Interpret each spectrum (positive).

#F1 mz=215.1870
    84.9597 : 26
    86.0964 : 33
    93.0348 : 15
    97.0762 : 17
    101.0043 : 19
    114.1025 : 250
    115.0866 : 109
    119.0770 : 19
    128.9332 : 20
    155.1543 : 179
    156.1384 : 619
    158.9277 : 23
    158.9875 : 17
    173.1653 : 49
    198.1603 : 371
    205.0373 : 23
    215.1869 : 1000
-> C10H23N4O+; most likely C10H22N4O as [M+H]+. No structure assigned. Estimated probability 0.98. It comes off at 1.0 min.
Possible structures for C10H22N4O [M+H]+ (probability): CC(C)CC(=O)NCCCCNC(=N)N (in silico): 10%; N-[4-(diaminomethylideneamino)butyl]pentanamide, CCCCC(=O)NCCCCNC(=N)N (in silico): 3%; other: 87%
Fragment ions: 215.1869 C10H23N4O+ precursor; 198.1603 C10H20N3O+ loss of NH3; 173.1653 C9H21N2O+ loss of CH2N2; 156.1384 C9H18NO+ loss of CH5N3; 155.1543 C9H19N2+ loss of CH4N2O; 115.0866 C5H11N2O+; 114.1025 C5H12N3+; 86.0964 C5H12N+

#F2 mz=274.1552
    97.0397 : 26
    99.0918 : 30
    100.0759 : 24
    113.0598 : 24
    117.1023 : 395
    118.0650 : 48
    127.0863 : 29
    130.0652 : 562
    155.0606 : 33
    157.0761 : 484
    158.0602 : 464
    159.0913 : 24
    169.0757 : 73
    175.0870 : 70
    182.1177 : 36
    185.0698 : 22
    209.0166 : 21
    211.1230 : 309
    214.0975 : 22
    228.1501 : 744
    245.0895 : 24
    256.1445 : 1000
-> C15H20N3O2+; most likely C15H19N3O2 as [M+H]+. No structure assigned. Class: Carboxylic acids and derivatives. Estimated probability 0.95. It comes off at 2.3 min.
Fragment ions: 256.1445 C15H18N3O+ loss of H2O; 228.1501 C14H18N3+ loss of CH2O2; 211.1230 C14H15N2+ loss of CH5NO2; 175.0870 C10H11N2O+ loss of C5H9NO; 169.0757 C11H9N2+; 158.0602 C10H8NO+; 157.0761 C10H9N2+; 130.0652 C9H8N+; 118.0650 C8H8N+; 117.1023 C5H13N2O+

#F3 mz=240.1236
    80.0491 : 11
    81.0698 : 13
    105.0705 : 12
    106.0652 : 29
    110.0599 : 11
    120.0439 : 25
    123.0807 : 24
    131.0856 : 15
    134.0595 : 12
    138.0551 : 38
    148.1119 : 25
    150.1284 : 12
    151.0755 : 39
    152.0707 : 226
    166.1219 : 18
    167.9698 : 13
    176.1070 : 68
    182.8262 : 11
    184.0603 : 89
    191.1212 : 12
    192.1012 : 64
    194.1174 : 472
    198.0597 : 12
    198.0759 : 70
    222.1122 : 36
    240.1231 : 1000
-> C12H18NO4+; most likely C12H17NO4 as [M+H]+. No structure assigned. Class: Carboxylic acids and derivatives. Estimated probability 0.91. It comes off at 2.3 min.
Fragment ions: 240.1231 C12H18NO4+ precursor; 222.1122 C12H16NO3+ loss of H2O; 198.0759 C9H12NO4+ loss of C3H6; 194.1174 C11H16NO2+ loss of CH2O2; 192.1012 C11H14NO2+ loss of CH4O2; 184.0603 C8H10NO4+ loss of C4H8; 176.1070 C11H14NO+ loss of CH2O2 + H2O; 152.0707 C8H10NO2+ loss of C4H8O2; 151.0755 C9H11O2+ loss of C3H7NO2; 148.1119 C10H14N+ loss of C2H4O4; 138.0551 C7H8NO2+; 123.0807 C8H11O+; 120.0439 C7H6NO+; 106.0652 C7H8N+

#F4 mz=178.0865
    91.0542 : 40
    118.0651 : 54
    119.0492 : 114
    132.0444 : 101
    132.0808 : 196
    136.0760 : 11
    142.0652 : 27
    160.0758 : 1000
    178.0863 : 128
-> C10H12NO2+; most likely C10H11NO2 as [M+H]+. No structure assigned. Estimated probability 0.89. It comes off at 2.4 min.
Possible structures for C10H11NO2 [M+H]+ (probability): 3-(2-hydroxyethyl)-1,3-dihydroindol-2-one, O=C1Nc2ccccc2C1CCO: 9%; 3-hydroxy-1,3,4,5-tetrahydro-1-benzazepin-2-one, O=C1Nc2ccccc2CCC1O: 8%; 3a-Hydroxyfuroindoline, OC12CCOC1Nc1ccccc12: 4%; CC1c2ccccc2NC(=O)C1O (in silico): 3%; other: 76%
Fragment ions: 178.0863 C10H12NO2+ precursor; 160.0758 C10H10NO+ loss of H2O; 132.0808 C9H10N+ loss of CH2O2; 132.0444 C8H6NO+ loss of C2H6O; 119.0492 C8H7O+ loss of C2H5NO; 118.0651 C8H8N+ loss of C2H4O2; 91.0542 C7H7+ loss of C3H5NO2

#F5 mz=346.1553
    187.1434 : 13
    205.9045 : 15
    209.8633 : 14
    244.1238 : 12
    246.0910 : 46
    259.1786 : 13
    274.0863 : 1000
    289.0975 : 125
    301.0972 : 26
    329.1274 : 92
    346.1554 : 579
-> C21H20N3O2+; most likely C21H19N3O2 as [M+H]+. No structure assigned. Estimated probability 0.72. It comes off at 2.5 min.
Fragment ions: 346.1554 C21H20N3O2+ precursor; 329.1274 C21H17N2O2+ loss of NH3; 289.0975 C18H13N2O2+ loss of C3H7N; 274.0863 C18H12NO2+ loss of C3H8N2; 246.0910 C17H12NO+

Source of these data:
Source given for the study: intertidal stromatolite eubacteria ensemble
Instrument: Q Exactive
Preparation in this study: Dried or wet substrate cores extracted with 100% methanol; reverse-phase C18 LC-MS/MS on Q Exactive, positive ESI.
Sample: core depth: 0-1cm; time: day 2; material: stromatolite substrate core; setting: Middle of pool; extract: methanol (100%); method: C18 reverse phase, positive ESI, Q Exactive
Project: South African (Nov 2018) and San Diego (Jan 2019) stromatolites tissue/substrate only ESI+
